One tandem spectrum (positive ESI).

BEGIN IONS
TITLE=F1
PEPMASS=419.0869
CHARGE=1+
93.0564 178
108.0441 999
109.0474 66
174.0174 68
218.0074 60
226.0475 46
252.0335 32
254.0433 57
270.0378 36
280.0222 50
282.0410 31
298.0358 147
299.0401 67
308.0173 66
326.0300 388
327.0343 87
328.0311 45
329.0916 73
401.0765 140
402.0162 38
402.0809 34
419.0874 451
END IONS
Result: Precursor ion composition C15H12FN8O6+; no structure assigned. RT = 608 s.
Annotated peaks: 108.0441 = C6H6NO+; 329.0916 = C13H10FN8O2+ (loss of C2H2O4); 401.0765 = C15H10FN8O5+ (loss of H2O); 419.0874 = C15H12FN8O6+ precursor

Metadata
Mass spectrometer: maXis
Study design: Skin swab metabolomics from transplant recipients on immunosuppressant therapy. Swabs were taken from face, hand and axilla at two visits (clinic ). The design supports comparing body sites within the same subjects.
Sample metadata: run type: blank; method: reverse phase C18, ESI positive, maXis Impact HD
Title: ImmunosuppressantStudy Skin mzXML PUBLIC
